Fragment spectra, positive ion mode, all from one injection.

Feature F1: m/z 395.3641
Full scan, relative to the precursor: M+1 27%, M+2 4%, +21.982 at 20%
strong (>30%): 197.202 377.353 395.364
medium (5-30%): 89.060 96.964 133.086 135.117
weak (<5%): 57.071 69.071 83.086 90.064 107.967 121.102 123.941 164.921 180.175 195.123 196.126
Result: Ion formula probably C24H47N2O2+. RT = 14.4 min Collision energy 27.5.
Fragment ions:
395.364 precursor
377.353 C24H45N2O+
197.202 C12H25N2+
180.175 C12H22N+
83.086 C6H11+
57.071 C4H9+

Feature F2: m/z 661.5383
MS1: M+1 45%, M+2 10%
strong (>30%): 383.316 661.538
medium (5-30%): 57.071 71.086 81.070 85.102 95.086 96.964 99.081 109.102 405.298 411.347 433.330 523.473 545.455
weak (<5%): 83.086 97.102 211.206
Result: Ion formula probably C39H74NaO6+. RT = 15.3 min Collision energy 27.5.
Fragment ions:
661.538 precursor
545.455 C33H62NaO4+
433.330 C25H46NaO4+
411.347 C23H48NaO4+
405.298 C23H42NaO4+
383.316 C21H44NaO4+
211.206 C14H27O+
109.102 C8H13+
99.081 C6H11O+
97.102 C7H13+
95.086 C7H11+
85.102 C6H13+
83.086 C6H11+
81.070 C6H9+
71.086 C5H11+
57.071 C4H9+

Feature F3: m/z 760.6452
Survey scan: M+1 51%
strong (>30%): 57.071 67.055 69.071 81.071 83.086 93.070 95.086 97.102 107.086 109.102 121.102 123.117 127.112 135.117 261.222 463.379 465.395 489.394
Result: Level 3: TG 44:4 | C47H82O6 | [M+NH4]+. RT = 15.3 min Collision energy 27.5.
Fragment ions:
489.394 C31H53O4+
465.395 C29H53O4+
463.379 C29H51O4+
261.222 C18H29O+
127.112 C8H15O+
109.102 C8H13+
107.086 C8H11+
97.102 C7H13+
95.086 C7H11+
93.070 C7H9+
83.086 C6H11+
81.071 C6H9+
69.071 C5H9+
67.055 C5H7+
57.071 C4H9+

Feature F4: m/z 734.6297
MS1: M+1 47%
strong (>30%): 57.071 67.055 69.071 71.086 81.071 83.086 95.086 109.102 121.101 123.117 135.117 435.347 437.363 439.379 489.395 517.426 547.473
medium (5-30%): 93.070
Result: Lipid: TG 42:3 (C45H80O6, [M+NH4]+). RT = 15.3 min Collision energy 27.5.
Fragment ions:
517.426 C33H57O4+
489.395 C31H53O4+
439.379 C27H51O4+
437.363 C27H49O4+
435.347 C27H47O4+
109.102 C8H13+
95.086 C7H11+
93.070 C7H9+
83.086 C6H11+
81.071 C6H9+
71.086 C5H11+
69.071 C5H9+
67.055 C5H7+
57.071 C4H9+

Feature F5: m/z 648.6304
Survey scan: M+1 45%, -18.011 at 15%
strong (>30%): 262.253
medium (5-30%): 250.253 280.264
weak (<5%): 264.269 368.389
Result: Likely formula C42H81NO3 ([M+H]+, ion C42H82NO3+). RT = 15.6 min Collision energy 27.5.
Fragment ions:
280.264 C18H34NO+
262.253 C18H32N+
250.253 C17H32N+

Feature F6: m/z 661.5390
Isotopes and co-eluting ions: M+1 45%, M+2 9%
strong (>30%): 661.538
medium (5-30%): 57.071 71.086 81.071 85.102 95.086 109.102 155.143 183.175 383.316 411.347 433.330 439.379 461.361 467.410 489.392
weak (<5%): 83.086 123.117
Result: Ion formula probably C39H74NaO6+. RT = 14.9 min Collision energy 27.5.
Fragment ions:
661.538 precursor
489.392 C29H54NaO4+
461.361 C27H50NaO4+
433.330 C25H46NaO4+
383.316 C21H44NaO4+
183.175 C12H23O+
155.143 C10H19O+
109.102 C8H13+
95.086 C7H11+
85.102 C6H13+
83.086 C6H11+
81.071 C6H9+
71.086 C5H11+
57.071 C4H9+

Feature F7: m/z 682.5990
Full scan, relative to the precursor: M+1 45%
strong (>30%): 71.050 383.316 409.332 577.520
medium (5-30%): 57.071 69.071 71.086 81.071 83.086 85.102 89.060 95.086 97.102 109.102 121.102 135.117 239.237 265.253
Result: Likely formula C41H76O6 ([M+NH4]+, ion C41H80NO6+). RT = 15.4 min Collision energy 27.5.
Fragment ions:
577.520 C37H69O4+
409.332 C25H45O4+
383.316 C23H43O4+
265.253 C18H33O+
239.237 C16H31O+
109.102 C8H13+
97.102 C7H13+
95.086 C7H11+
85.102 C6H13+
83.086 C6H11+
81.071 C6H9+
71.086 C5H11+
71.050 C4H7O+
69.071 C5H9+
57.071 C4H9+

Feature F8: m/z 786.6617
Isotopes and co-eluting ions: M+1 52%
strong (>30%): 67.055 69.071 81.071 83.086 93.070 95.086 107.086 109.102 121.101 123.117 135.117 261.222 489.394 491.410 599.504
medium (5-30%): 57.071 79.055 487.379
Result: [M+NH4]+ of TG 46:5, C49H84O6 (rule-based lipid annotation). Only the total of carbons and double bonds is known. RT = 15.6 min Collision energy 27.5.
Fragment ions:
599.504 C39H67O4+
491.410 C31H55O4+
487.379 C31H51O4+
261.222 C18H29O+
109.102 C8H13+
107.086 C8H11+
95.086 C7H11+
93.070 C7H9+
83.086 C6H11+
81.071 C6H9+
79.055 C6H7+
69.071 C5H9+
67.055 C5H7+
57.071 C4H9+

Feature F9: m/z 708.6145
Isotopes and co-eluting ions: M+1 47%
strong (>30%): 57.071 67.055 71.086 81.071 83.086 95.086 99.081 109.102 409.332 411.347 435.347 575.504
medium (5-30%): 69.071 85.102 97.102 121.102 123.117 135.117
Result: Lipid: TG 40:2 (C43H78O6, [M+NH4]+). RT = 15.3 min Collision energy 27.5.
Fragment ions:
575.504 C37H67O4+
435.347 C27H47O4+
411.347 C25H47O4+
409.332 C25H45O4+
109.102 C8H13+
99.081 C6H11O+
97.102 C7H13+
95.086 C7H11+
85.102 C6H13+
83.086 C6H11+
81.071 C6H9+
71.086 C5H11+
69.071 C5H9+
67.055 C5H7+
57.071 C4H9+

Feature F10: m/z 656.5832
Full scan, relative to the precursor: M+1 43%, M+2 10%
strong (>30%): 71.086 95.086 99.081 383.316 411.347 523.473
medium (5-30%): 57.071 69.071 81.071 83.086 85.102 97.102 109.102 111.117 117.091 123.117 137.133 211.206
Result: triacylglycerol; TG 36:0; C39H74O6; [M+NH4]+. Sum composition; the individual chains are not resolved. RT = 15.2 min Collision energy 27.5.
Fragment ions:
523.473 C33H63O4+
411.347 C25H47O4+
383.316 C23H43O4+
211.206 C14H27O+
137.133 C10H17+
117.091 C6H13O2+
111.117 C8H15+
109.102 C8H13+
99.081 C6H11O+
97.102 C7H13+
95.086 C7H11+
85.102 C6H13+
83.086 C6H11+
81.071 C6H9+
71.086 C5H11+
69.071 C5H9+
57.071 C4H9+

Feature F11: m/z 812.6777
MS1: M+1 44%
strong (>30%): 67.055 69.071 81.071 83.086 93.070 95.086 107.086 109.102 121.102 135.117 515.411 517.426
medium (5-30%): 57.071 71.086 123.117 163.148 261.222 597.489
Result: triacylglycerol; TG 48:6; C51H86O6; [M+NH4]+. RT = 15.7 min Collision energy 27.5.
Fragment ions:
597.489 C39H65O4+
517.426 C33H57O4+
515.411 C33H55O4+
261.222 C18H29O+
163.148 C12H19+
109.102 C8H13+
107.086 C8H11+
95.086 C7H11+
93.070 C7H9+
83.086 C6H11+
81.071 C6H9+
71.086 C5H11+
69.071 C5H9+
67.055 C5H7+
57.071 C4H9+

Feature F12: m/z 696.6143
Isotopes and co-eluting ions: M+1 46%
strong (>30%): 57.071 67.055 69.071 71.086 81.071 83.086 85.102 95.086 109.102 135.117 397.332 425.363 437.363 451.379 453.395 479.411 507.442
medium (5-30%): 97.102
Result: Level 3: TG 39:1 | C42H78O6 | [M+NH4]+. RT = 15.6 min Collision energy 27.5.
Fragment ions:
507.442 C32H59O4+
479.411 C30H55O4+
453.395 C28H53O4+
451.379 C28H51O4+
437.363 C27H49O4+
425.363 C26H49O4+
397.332 C24H45O4+
109.102 C8H13+
97.102 C7H13+
95.086 C7H11+
85.102 C6H13+
83.086 C6H11+
81.071 C6H9+
71.086 C5H11+
69.071 C5H9+
67.055 C5H7+
57.071 C4H9+

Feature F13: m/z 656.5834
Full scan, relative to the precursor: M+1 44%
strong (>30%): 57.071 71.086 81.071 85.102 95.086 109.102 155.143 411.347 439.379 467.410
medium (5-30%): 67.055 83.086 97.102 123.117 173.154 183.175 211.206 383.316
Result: [M+NH4]+ of TG 36:0, C39H74O6 (rule-based lipid annotation). RT = 14.9 min Collision energy 27.5.
Fragment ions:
467.410 C29H55O4+
439.379 C27H51O4+
411.347 C25H47O4+
383.316 C23H43O4+
211.206 C14H27O+
183.175 C12H23O+
173.154 C10H21O2+
155.143 C10H19O+
109.102 C8H13+
97.102 C7H13+
95.086 C7H11+
85.102 C6H13+
83.086 C6H11+
81.071 C6H9+
71.086 C5H11+
67.055 C5H7+
57.071 C4H9+

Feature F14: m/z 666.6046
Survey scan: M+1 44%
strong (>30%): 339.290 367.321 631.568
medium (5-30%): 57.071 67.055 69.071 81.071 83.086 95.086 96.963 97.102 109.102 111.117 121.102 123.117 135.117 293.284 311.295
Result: [M+NH4]+ of DG 18:1_20:1, C41H76O5 (rule-based lipid annotation). RT = 14.7 min Collision energy 27.5.
Fragment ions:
631.568 C41H75O4+
367.321 C23H43O3+
339.290 C21H39O3+
311.295 C20H39O2+
111.117 C8H15+
109.102 C8H13+
97.102 C7H13+
95.086 C7H11+
83.086 C6H11+
81.071 C6H9+
69.071 C5H9+
67.055 C5H7+
57.071 C4H9+

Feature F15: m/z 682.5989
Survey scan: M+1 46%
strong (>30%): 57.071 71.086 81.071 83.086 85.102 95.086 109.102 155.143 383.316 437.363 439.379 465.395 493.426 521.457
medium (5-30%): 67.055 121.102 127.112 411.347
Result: Lipid: TG 38:1 (C41H76O6, [M+NH4]+). RT = 14.9 min Collision energy 27.5.
Fragment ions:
521.457 C33H61O4+
493.426 C31H57O4+
465.395 C29H53O4+
439.379 C27H51O4+
437.363 C27H49O4+
383.316 C23H43O4+
155.143 C10H19O+
127.112 C8H15O+
109.102 C8H13+
95.086 C7H11+
85.102 C6H13+
83.086 C6H11+
81.071 C6H9+
71.086 C5H11+
67.055 C5H7+
57.071 C4H9+

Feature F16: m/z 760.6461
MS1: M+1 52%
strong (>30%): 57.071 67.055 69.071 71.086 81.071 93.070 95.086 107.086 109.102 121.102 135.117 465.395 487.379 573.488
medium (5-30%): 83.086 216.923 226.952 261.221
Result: triacylglycerol; TG 44:4; C47H82O6; [M+NH4]+. RT = 15.7 min Collision energy 27.5.
Fragment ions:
573.488 C37H65O4+
487.379 C31H51O4+
465.395 C29H53O4+
109.102 C8H13+
107.086 C8H11+
95.086 C7H11+
93.070 C7H9+
83.086 C6H11+
81.071 C6H9+
71.086 C5H11+
69.071 C5H9+
67.055 C5H7+
57.071 C4H9+

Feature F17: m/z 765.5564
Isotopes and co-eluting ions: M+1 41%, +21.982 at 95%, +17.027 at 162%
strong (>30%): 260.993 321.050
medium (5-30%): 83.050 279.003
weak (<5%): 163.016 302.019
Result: Unassigned. RT = 14.4 min Collision energy 27.5.

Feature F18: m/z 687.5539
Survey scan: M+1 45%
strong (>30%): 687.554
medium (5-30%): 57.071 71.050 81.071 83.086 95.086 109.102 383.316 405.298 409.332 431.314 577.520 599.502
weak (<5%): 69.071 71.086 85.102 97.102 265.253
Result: Likely formula C41H76O6 ([M+Na]+, ion C41H76NaO6+). RT = 15.4 min Collision energy 27.5.
Fragment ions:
687.554 precursor
599.502 C37H68NaO4+
431.314 C25H44NaO4+
405.298 C23H42NaO4+
109.102 C8H13+
97.102 C7H13+
95.086 C7H11+
85.102 C6H13+
83.086 C6H11+
81.071 C6H9+
71.086 C5H11+
71.050 C4H7O+
69.071 C5H9+
57.071 C4H9+

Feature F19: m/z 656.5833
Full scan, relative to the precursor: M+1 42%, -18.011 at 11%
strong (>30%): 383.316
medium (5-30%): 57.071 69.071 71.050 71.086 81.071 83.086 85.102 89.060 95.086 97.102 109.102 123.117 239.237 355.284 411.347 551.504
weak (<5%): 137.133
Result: Likely formula C39H74O6 ([M+NH4]+, ion C39H78NO6+). RT = 15.6 min Collision energy 27.5.
Fragment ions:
551.504 C35H67O4+
411.347 C25H47O4+
383.316 C23H43O4+
239.237 C16H31O+
137.133 C10H17+
109.102 C8H13+
97.102 C7H13+
95.086 C7H11+
85.102 C6H13+
83.086 C6H11+
81.071 C6H9+
71.086 C5H11+
71.050 C4H7O+
69.071 C5H9+
57.071 C4H9+

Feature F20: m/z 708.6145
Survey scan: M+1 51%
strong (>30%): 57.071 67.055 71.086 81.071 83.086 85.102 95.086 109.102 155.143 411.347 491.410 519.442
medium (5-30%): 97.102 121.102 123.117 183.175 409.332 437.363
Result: [M+NH4]+ of TG 40:2, C43H78O6 (rule-based lipid annotation). RT = 15.0 min Collision energy 27.5.
Fragment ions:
519.442 C33H59O4+
491.410 C31H55O4+
437.363 C27H49O4+
411.347 C25H47O4+
409.332 C25H45O4+
183.175 C12H23O+
155.143 C10H19O+
109.102 C8H13+
97.102 C7H13+
95.086 C7H11+
85.102 C6H13+
83.086 C6H11+
81.071 C6H9+
71.086 C5H11+
67.055 C5H7+
57.071 C4H9+

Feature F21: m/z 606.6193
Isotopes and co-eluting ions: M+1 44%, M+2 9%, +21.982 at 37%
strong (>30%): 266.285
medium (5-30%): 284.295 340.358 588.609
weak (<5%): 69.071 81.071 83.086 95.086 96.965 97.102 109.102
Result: The ion is C40H80NO2+. RT = 15.4 min Collision energy 27.5.
Fragment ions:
588.609 C40H78NO+
340.358 C22H46NO+
284.295 C18H38NO+
266.285 C18H36N+
97.102 C7H13+
83.086 C6H11+
69.071 C5H9+

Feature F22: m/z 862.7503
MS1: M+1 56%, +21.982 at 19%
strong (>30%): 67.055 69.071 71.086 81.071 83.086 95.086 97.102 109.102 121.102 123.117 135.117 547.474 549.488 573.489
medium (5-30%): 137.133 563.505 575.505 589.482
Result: The ion is C53H100NO7+. RT = 14.9 min Collision energy 27.5.
Fragment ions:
575.505 C37H67O4+
573.489 C37H65O4+
563.505 C36H67O4+
549.488 C35H65O4+
547.474 C35H63O4+
137.133 C10H17+
109.102 C8H13+
97.102 C7H13+
95.086 C7H11+
83.086 C6H11+
81.071 C6H9+
71.086 C5H11+
69.071 C5H9+
67.055 C5H7+

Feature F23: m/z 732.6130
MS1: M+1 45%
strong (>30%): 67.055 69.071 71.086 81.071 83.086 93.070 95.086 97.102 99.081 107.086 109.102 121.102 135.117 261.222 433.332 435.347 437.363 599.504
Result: Lipid: TG 42:4 (C45H78O6, [M+NH4]+). RT = 14.2 min Collision energy 27.5.
Fragment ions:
437.363 C27H49O4+
261.222 C18H29O+
109.102 C8H13+
107.086 C8H11+
99.081 C6H11O+
97.102 C7H13+
95.086 C7H11+
93.070 C7H9+
83.086 C6H11+
81.071 C6H9+
71.086 C5H11+
69.071 C5H9+
67.055 C5H7+

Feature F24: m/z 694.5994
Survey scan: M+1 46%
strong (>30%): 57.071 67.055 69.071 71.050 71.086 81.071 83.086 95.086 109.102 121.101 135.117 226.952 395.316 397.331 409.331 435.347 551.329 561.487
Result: triacylglycerol; TG 39:2; C42H76O6; [M+NH4]+. Only the total of carbons and double bonds is known. RT = 14.6 min Collision energy 27.5.
Fragment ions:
109.102 C8H13+
95.086 C7H11+
83.086 C6H11+
81.071 C6H9+
71.086 C5H11+
71.050 C4H7O+
69.071 C5H9+
67.055 C5H7+
57.071 C4H9+

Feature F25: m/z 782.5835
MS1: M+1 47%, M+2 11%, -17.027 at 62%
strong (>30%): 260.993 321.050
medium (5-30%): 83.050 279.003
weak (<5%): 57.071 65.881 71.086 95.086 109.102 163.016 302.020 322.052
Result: Not annotated. RT = 14.4 min Collision energy 27.5.

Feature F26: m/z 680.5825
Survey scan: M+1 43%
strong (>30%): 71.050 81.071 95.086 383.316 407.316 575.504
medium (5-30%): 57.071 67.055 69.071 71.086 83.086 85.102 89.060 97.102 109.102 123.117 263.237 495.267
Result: Ion formula probably C41H78NO6+. RT = 14.3 min Collision energy 27.5.
Fragment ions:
575.504 C37H67O4+
407.316 C25H43O4+
383.316 C23H43O4+
263.237 C18H31O+
109.102 C8H13+
97.102 C7H13+
95.086 C7H11+
85.102 C6H13+
83.086 C6H11+
81.071 C6H9+
71.086 C5H11+
71.050 C4H7O+
69.071 C5H9+
67.055 C5H7+
57.071 C4H9+

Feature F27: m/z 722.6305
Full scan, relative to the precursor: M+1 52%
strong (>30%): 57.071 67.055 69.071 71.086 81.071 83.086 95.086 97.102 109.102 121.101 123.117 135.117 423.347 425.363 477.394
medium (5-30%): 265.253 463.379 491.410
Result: triacylglycerol; TG 41:2; C44H80O6; [M+NH4]+. RT = 15.7 min Collision energy 27.5.
Fragment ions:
491.410 C31H55O4+
477.394 C30H53O4+
463.379 C29H51O4+
423.347 C26H47O4+
265.253 C18H33O+
109.102 C8H13+
97.102 C7H13+
95.086 C7H11+
83.086 C6H11+
81.071 C6H9+
71.086 C5H11+
69.071 C5H9+
67.055 C5H7+
57.071 C4H9+

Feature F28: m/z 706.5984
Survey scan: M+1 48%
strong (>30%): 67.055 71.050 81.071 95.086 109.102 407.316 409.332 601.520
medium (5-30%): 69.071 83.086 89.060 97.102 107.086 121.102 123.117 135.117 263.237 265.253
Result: [M+NH4]+ of TG 40:3, C43H76O6 (rule-based lipid annotation). Sum composition; the individual chains are not resolved. RT = 14.2 min Collision energy 27.5.
Fragment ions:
601.520 C39H69O4+
409.332 C25H45O4+
407.316 C25H43O4+
265.253 C18H33O+
263.237 C18H31O+
109.102 C8H13+
107.086 C8H11+
97.102 C7H13+
95.086 C7H11+
83.086 C6H11+
81.071 C6H9+
71.050 C4H7O+
69.071 C5H9+
67.055 C5H7+

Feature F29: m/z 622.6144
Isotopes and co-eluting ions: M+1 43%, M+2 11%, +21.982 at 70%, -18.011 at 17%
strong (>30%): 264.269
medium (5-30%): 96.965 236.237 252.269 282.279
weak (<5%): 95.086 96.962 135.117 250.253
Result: ceramide; Cer 18:1;O2/22:0; C40H79NO3; [M+H]+. RT = 15.7 min Collision energy 27.5.
Fragment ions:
282.279 C18H36NO+
252.269 C17H34N+
236.237 C16H30N+

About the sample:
Organism: Homo sapiens
Acquired on: Thermo Q Exactive Orbitrap
Sample: material: adipose tissue; clinical group: healthy; extract: hexane phase (neutral lipids); chromatography: Reversed phase; Thermo Accucore C18 (150 x 2.1mm,2.6um); extraction phase: HEX
Project: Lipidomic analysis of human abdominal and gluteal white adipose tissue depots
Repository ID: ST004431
